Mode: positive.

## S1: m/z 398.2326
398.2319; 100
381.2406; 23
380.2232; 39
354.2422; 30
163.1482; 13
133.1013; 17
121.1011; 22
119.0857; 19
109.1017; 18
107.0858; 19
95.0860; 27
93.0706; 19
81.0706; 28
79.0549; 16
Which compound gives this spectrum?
Composition C24H32NO4+; not identified further. (p = 0.99). Retention time: 10.9 min.
Peak assignments: 398.2319 = C24H32NO4+ precursor; 380.2232 = C24H30NO3+ loss of H2O; 163.1482 = C12H19+; 133.1013 = C10H13+; 121.1011 = C9H13+; 119.0857 = C9H11+; 109.1017 = C8H13+; 107.0858 = C8H11+; 95.0860 = C7H11+; 93.0706 = C7H9+; 81.0706 = C6H9+; 79.0549 = C6H7+

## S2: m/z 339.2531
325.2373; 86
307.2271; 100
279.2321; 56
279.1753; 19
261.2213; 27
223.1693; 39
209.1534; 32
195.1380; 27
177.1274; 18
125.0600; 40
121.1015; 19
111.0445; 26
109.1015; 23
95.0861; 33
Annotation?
Composition C20H35O4+; not identified further. (p = 0.99). Retention time: 10.8 min.
Peak assignments: 325.2373 = C19H33O4+ loss of CH2; 307.2271 = C19H31O3+ loss of CH4O; 279.2321 = C18H31O2+ loss of C2H4O2; 261.2213 = C18H29O+ loss of C2H6O3; 223.1693 = C14H23O2+; 209.1534 = C13H21O2+; 195.1380 = C12H19O2+; 177.1274 = C12H17O+; 125.0600 = C7H9O2+; 121.1015 = C9H13+; 111.0445 = C6H7O2+; 109.1015 = C8H13+; 95.0861 = C7H11+

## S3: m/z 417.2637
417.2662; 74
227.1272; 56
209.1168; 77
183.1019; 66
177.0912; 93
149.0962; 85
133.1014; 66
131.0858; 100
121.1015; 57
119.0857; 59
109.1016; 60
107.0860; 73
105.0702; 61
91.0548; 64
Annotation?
Composition C25H37O5+; not identified further. (p = 1.00). Retention time: 10.8 min.
Peak assignments: 417.2662 = C25H37O5+ precursor; 183.1019 = C10H15O3+; 177.0912 = C11H13O2+; 149.0962 = C10H13O+; 133.1014 = C10H13+; 131.0858 = C10H11+; 121.1015 = C9H13+; 119.0857 = C9H11+; 109.1016 = C8H13+; 107.0860 = C8H11+; 105.0702 = C8H9+; 91.0548 = C7H7+

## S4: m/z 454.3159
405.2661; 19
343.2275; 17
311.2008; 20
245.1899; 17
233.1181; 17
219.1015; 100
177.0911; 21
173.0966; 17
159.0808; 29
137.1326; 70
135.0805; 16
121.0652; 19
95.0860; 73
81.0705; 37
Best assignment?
C25H44NO6+; most likely C25H40O6 as [M+NH4]+. No structure assigned. (p = 0.96). Retention time: 11.2 min.
Peak assignments: 405.2661 = C24H37O5+ loss of CH7NO; 343.2275 = C22H31O3+; 245.1899 = C17H25O+; 233.1181 = C14H17O3+; 219.1015 = C13H15O3+; 177.0911 = C11H13O2+; 173.0966 = C12H13O+; 159.0808 = C11H11O+; 137.1326 = C10H17+; 135.0805 = C9H11O+; 121.0652 = C8H9O+; 95.0860 = C7H11+; 81.0705 = C6H9+

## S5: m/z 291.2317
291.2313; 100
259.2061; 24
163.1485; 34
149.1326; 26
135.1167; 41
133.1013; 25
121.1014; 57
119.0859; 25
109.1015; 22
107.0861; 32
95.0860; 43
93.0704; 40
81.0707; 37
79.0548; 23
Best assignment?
Composition C19H31O2+; not identified further. (p = 1.00). Retention time: 11.2 min.
Peak assignments: 291.2313 = C19H31O2+ precursor; 259.2061 = C18H27O+ loss of CH4O; 163.1485 = C12H19+; 149.1326 = C11H17+; 135.1167 = C10H15+; 133.1013 = C10H13+; 121.1014 = C9H13+; 119.0859 = C9H11+; 109.1015 = C8H13+; 107.0861 = C8H11+; 95.0860 = C7H11+; 93.0704 = C7H9+; 81.0707 = C6H9+; 79.0548 = C6H7+

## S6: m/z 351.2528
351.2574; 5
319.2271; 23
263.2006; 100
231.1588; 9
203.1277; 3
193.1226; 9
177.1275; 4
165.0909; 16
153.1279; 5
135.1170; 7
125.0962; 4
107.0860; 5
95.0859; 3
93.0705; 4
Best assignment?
C21H35O4+; most likely C21H34O4 as [M+H]+. No structure assigned. (p = 0.90). Retention time: 11.2 min.
Peak assignments: 351.2574 = C21H35O4+ precursor; 319.2271 = C20H31O3+ loss of CH4O; 263.2006 = C17H27O2+ loss of C4H8O2; 193.1226 = C12H17O2+; 177.1275 = C12H17O+; 165.0909 = C10H13O2+; 153.1279 = C10H17O+; 135.1170 = C10H15+; 125.0962 = C8H13O+; 107.0860 = C8H11+

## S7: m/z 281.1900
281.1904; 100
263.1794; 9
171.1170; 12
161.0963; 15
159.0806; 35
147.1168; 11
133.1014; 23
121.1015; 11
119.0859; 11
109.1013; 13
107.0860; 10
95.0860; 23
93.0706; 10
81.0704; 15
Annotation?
Composition C20H25O+; not identified further. (p = 1.00). Retention time: 10.8 min.
Peak assignments: 281.1904 = C20H25O+ precursor; 263.1794 = C20H23+ loss of H2O; 171.1170 = C13H15+; 161.0963 = C11H13O+; 159.0806 = C11H11O+; 147.1168 = C11H15+; 133.1014 = C10H13+; 121.1015 = C9H13+; 119.0859 = C9H11+; 109.1013 = C8H13+; 107.0860 = C8H11+; 95.0860 = C7H11+; 93.0706 = C7H9+; 81.0704 = C6H9+

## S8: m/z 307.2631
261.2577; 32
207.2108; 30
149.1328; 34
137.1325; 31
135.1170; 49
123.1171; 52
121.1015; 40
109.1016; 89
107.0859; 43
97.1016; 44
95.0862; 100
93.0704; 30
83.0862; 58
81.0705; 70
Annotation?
C20H35O2+; most likely C20H34O2 as [M+H]+. No structure assigned. (p = 0.79). Retention time: 10.9 min.
Peak assignments: 261.2577 = C19H33+ loss of CH2O2; 207.2108 = C15H27+; 149.1328 = C11H17+; 137.1325 = C10H17+; 135.1170 = C10H15+; 123.1171 = C9H15+; 121.1015 = C9H13+; 109.1016 = C8H13+; 107.0859 = C8H11+; 97.1016 = C7H13+; 95.0862 = C7H11+; 93.0704 = C7H9+; 83.0862 = C6H11+; 81.0705 = C6H9+

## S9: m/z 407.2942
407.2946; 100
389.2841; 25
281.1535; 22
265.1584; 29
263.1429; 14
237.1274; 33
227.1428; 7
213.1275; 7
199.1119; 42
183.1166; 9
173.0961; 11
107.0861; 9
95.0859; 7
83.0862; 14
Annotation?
Composition C28H39O2+; not identified further. (p = 0.97). Retention time: 11.1 min.
Peak assignments: 407.2946 = C28H39O2+ precursor; 389.2841 = C28H37O+ loss of H2O; 281.1535 = C19H21O2+; 263.1429 = C19H19O+; 237.1274 = C17H17O+; 227.1428 = C16H19O+; 213.1275 = C15H17O+; 199.1119 = C14H15O+; 183.1166 = C14H15+; 173.0961 = C12H13O+; 107.0861 = C8H11+; 95.0859 = C7H11+; 83.0862 = C6H11+

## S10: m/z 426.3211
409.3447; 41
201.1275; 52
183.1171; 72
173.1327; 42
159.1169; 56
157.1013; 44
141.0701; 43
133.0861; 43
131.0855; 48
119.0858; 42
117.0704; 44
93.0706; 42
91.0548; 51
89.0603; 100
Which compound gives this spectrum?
C24H44NO5+; most likely C24H40O5 as [M+NH4]+. No structure assigned. (p = 0.86). Retention time: 10.9 min.
Peak assignments: 201.1275 = C14H17O+; 183.1171 = C14H15+; 173.1327 = C13H17+; 159.1169 = C12H15+; 157.1013 = C12H13+; 141.0701 = C11H9+; 131.0855 = C10H11+; 119.0858 = C9H11+; 117.0704 = C9H9+; 93.0706 = C7H9+; 91.0548 = C7H7+

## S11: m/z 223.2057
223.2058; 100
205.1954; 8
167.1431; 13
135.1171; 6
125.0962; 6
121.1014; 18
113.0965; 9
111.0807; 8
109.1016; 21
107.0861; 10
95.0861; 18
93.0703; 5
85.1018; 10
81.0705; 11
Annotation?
Composition C15H27O+; not identified further. (p = 1.00). Retention time: 10.8 min.
Peak assignments: 223.2058 = C15H27O+ precursor; 205.1954 = C15H25+ loss of H2O; 167.1431 = C11H19O+ loss of C4H8; 135.1171 = C10H15+ loss of C5H12O; 125.0962 = C8H13O+ loss of C7H14; 121.1014 = C9H13+; 113.0965 = C7H13O+; 111.0807 = C7H11O+; 109.1016 = C8H13+; 107.0861 = C8H11+; 95.0861 = C7H11+; 93.0703 = C7H9+; 85.1018 = C6H13+; 81.0705 = C6H9+

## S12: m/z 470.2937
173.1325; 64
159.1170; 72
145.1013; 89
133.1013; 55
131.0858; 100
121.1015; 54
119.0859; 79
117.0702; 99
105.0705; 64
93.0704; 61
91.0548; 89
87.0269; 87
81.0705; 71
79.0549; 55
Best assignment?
C25H44NO5S+; most likely C25H40O5S as [M+NH4]+. No structure assigned. (p = 0.80). Retention time: 11.0 min.
Peak assignments: 173.1325 = C13H17+; 159.1170 = C12H15+; 133.1013 = C10H13+; 131.0858 = C10H11+; 121.1015 = C9H13+; 119.0859 = C9H11+; 117.0702 = C9H9+; 105.0705 = C8H9+; 93.0704 = C7H9+; 91.0548 = C7H7+; 87.0269 = C4H7S+; 81.0705 = C6H9+; 79.0549 = C6H7+

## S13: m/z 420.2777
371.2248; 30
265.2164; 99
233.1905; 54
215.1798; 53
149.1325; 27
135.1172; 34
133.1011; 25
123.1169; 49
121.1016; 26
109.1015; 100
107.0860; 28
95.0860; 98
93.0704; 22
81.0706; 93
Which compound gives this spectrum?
C21H42NO5S+; most likely C21H38O5S as [M+NH4]+. No structure assigned. (p = 0.90). Retention time: 10.9 min.
Peak assignments: 265.2164 = C17H29O2+; 215.1798 = C16H23+; 149.1325 = C11H17+; 135.1172 = C10H15+; 133.1011 = C10H13+; 123.1169 = C9H15+; 121.1016 = C9H13+; 109.1015 = C8H13+; 107.0860 = C8H11+; 95.0860 = C7H11+; 93.0704 = C7H9+; 81.0706 = C6H9+

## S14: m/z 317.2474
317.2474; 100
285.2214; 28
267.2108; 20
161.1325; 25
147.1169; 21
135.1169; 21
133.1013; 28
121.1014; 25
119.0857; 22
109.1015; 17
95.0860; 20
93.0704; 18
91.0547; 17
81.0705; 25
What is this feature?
Composition C21H33O2+; not identified further. (p = 1.00). Retention time: 11.2 min.
Peak assignments: 317.2474 = C21H33O2+ precursor; 285.2214 = C20H29O+ loss of CH4O; 267.2108 = C20H27+ loss of CH6O2; 161.1325 = C12H17+; 147.1169 = C11H15+; 135.1169 = C10H15+; 133.1013 = C10H13+; 121.1014 = C9H13+; 119.0857 = C9H11+; 109.1015 = C8H13+; 95.0860 = C7H11+; 93.0704 = C7H9+; 91.0547 = C7H7+; 81.0705 = C6H9+

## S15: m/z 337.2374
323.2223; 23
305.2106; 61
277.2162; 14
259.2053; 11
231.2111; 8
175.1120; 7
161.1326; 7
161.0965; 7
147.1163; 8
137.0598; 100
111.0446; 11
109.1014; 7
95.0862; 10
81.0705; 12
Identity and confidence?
C20H33O4+; most likely C20H32O4 as [M+H]+. No structure assigned. (p = 0.90). Retention time: 11.0 min.
Peak assignments: 323.2223 = C19H31O4+ loss of CH2; 277.2162 = C18H29O2+ loss of C2H4O2; 231.2111 = C17H27+; 175.1120 = C12H15O+; 161.1326 = C12H17+; 161.0965 = C11H13O+; 137.0598 = C8H9O2+; 111.0446 = C6H7O2+; 109.1014 = C8H13+; 95.0862 = C7H11+; 81.0705 = C6H9+

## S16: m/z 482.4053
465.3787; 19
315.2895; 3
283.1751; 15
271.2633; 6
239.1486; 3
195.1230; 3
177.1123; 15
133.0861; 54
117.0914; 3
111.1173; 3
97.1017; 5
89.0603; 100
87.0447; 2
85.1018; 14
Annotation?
C25H56NO7+; most likely C25H52O7 as [M+NH4]+. No structure assigned. Class: Organooxygen compounds. (p = 0.99). Retention time: 11.1 min.
Peak assignments: 465.3787 = C25H53O7+ loss of NH3; 283.1751 = C12H27O7+; 97.1017 = C7H13+; 85.1018 = C6H13+
Structure candidates for C25H52O7 [M+NH4]+, most likely first: CCCCCCCCCCCCCOCCOCCOCCOCCOCCOCCO (30%); CC(C)CCCCCCCCCCOCCOCCOCCOCCOCCOCCO (9%); not listed (61%)

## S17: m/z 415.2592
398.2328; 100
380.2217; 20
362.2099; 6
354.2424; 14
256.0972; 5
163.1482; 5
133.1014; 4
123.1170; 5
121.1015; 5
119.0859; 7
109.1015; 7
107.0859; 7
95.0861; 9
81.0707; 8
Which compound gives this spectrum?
Composition C24H35N2O4+; not identified further. (p = 0.99). Retention time: 10.9 min.
Peak assignments: 398.2328 = C24H32NO4+ loss of NH3; 256.0972 = C15H14NO3+; 163.1482 = C12H19+; 133.1014 = C10H13+; 123.1170 = C9H15+; 121.1015 = C9H13+; 119.0859 = C9H11+; 109.1015 = C8H13+; 107.0859 = C8H11+; 95.0861 = C7H11+; 81.0707 = C6H9+

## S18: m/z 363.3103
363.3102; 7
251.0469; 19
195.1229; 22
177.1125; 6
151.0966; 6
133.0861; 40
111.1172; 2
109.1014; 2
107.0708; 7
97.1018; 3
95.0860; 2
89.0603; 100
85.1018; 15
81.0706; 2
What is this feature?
Composition C20H43O5+; not identified further. (p = 1.00). Retention time: 10.9 min.
Peak assignments: 363.3102 = C20H43O5+ precursor; 195.1229 = C8H19O5+; 151.0966 = C6H15O4+; 107.0708 = C4H11O3+; 85.1018 = C6H13+

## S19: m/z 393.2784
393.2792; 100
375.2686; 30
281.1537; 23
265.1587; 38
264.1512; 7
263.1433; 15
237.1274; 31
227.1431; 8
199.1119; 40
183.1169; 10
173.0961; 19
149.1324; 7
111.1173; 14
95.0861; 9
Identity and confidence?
Composition C27H37O2+; not identified further. (p = 0.97). Retention time: 11.0 min.
Peak assignments: 393.2792 = C27H37O2+ precursor; 375.2686 = C27H35O+ loss of H2O; 281.1537 = C19H21O2+; 265.1587 = C19H21O+; 264.1512 = C19H20O+•; 263.1433 = C19H19O+; 237.1274 = C17H17O+; 227.1431 = C16H19O+; 199.1119 = C14H15O+; 183.1169 = C14H15+; 173.0961 = C12H13O+; 149.1324 = C11H17+; 111.1173 = C8H15+; 95.0861 = C7H11+

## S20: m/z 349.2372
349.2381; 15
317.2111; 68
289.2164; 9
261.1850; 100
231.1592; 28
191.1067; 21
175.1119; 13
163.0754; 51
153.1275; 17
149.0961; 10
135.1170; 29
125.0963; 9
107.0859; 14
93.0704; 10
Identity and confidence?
C21H33O4+; most likely C21H32O4 as [M+H]+. No structure assigned. (p = 0.90). Retention time: 11.1 min.
Peak assignments: 349.2381 = C21H33O4+ precursor; 317.2111 = C20H29O3+ loss of CH4O; 289.2164 = C19H29O2+ loss of C2H4O2; 261.1850 = C17H25O2+ loss of C4H8O2; 231.1592 = C12H23O4+; 191.1067 = C12H15O2+; 175.1119 = C12H15O+; 163.0754 = C10H11O2+; 153.1275 = C10H17O+; 149.0961 = C10H13O+; 135.1170 = C10H15+; 125.0963 = C8H13O+; 107.0859 = C8H11+; 93.0704 = C7H9+

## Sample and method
Source given for the study: environmental samples
Instrument: Q Exactive
Extract: solid-phase extraction, PPL cartridge
Material: seawater dissolved organic matter
Setting: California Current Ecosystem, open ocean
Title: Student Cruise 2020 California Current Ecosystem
